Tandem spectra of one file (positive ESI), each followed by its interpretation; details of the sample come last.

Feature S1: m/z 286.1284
++++ > 50 %: [226.071 [C10H12NO5+ (C3H8O lost)]]
+++ 15–50 %: [135.044 [C8H7O2+],209.045 [C10H9O5+ (C3H11NO lost)]]
++ 4–15 %: [134.060 [C8H8NO+],149.060 [C9H9O2+],152.071 [C8H10NO2+],153.055 [C8H9O3+],166.050 [C8H8NO3+],166.086 [C9H12NO2+],167.070 [C9H11O3+],183.028 [C8H7O5+],194.044,194.081 [C10H12NO3+ (C3H8O3 lost)],195.065,208.097 [C11H14NO3+ (C2H6O3 lost)],212.129 [C11H18NO3+ (C2H2O3 lost)],222.076 [C11H12NO4+ (C2H8O2 lost)],226.104,268.082,268.113,268.155,269.104]
Assignment: Ion formula C13H20NO6+; adduct and structure open. Confidence 1.00. Observed at 2.4 min.

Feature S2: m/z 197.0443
++++ > 50 %: [169.049 [C8H9O4+ (CO lost)]]
+++ 15–50 %: [137.024 [C7H5O3+ (C2H4O2 lost)],137.060]
++ 4–15 %: [95.050 [C6H7O+],107.086,109.065 [C7H9O+ (C2O4 lost)],123.008,123.081,124.076,135.117,137.096,138.091,139.039 [C7H7O3+ (C2H2O2 lost)],141.054 [C7H9O3+ (C2O2 lost)],151.076,152.107,161.071,165.102,179.082,179.104,179.121,180.102]
Assignment: Ion formula C9H9O5+; adduct and structure open. Confidence 0.99. Observed at 2.7 min.

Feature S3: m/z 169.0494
++++ > 50 %: [109.029 [C6H5O2+ (C2H4O2 lost)],109.065,137.023 [C7H5O3+ (CH4O lost)],169.049 [precursor]]
+++ 15–50 %: [81.034 [C5H5O+ (C3H4O3 lost)],81.070 [C6H9+ (C2O4 lost)],95.050 [C6H7O+ (C2H2O3 lost)],95.086,98.037,105.070,111.044 [C6H7O2+ (C2H2O2 lost)],123.081,141.055 [C7H9O3+ (CO lost)],151.050,151.075,156.065]
++ 4–15 %: [79.055 [C6H7+ (C2H2O4 lost)],124.112,125.108,126.031 [C6H6O3+•],133.065,155.034 [C7H7O4+ (CH2 lost)]]
Assignment: Ion formula C8H9O4+; adduct and structure open. Confidence 1.00. Observed at 2.7 min.

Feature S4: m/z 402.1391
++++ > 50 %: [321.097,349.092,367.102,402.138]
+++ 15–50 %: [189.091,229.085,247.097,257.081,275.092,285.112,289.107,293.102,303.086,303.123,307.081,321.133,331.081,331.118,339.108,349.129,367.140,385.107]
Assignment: No confident match or formula. Observed at 2.7 min.

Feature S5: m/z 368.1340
++++ > 50 %: [75.045 [C3H7O2+]]
+++ 15–50 %: [85.029 [C4H5O2+],270.170,333.098 [C17H17O7+ (H2O + NH3 lost)],333.135,350.125 [C17H20NO7+ (H2O lost)],350.161,351.111,351.149,368.134 [precursor]]
++ 4–15 %: [111.044 [C6H7O2+],147.065 [C6H11O4+],164.107 [C10H14NO+],173.045 [C7H9O5+],196.133 [C11H18NO2+],287.128,290.104 [C15H16NO5+ (C2H6O3 lost)],304.119 [C16H18NO5+ (CH2O2 + H2O lost)],308.114 [C15H18NO6+ (C2H4O2 lost)],315.123,332.112,336.104]
Assignment: Ion formula C17H22NO8+; adduct and structure open. Another ion of the same compound would help confirm this. Confidence 0.95. Observed at 3.4 min.

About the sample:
Source given for the study: environmental samples
Mass spectrometer: Q Exactive
Preparation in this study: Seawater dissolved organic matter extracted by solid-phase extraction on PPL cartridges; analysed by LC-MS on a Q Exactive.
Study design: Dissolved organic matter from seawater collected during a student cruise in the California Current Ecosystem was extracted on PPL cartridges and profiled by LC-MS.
Extract: solid-phase extraction, PPL cartridge
Setting: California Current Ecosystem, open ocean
Material: seawater dissolved organic matter
Title: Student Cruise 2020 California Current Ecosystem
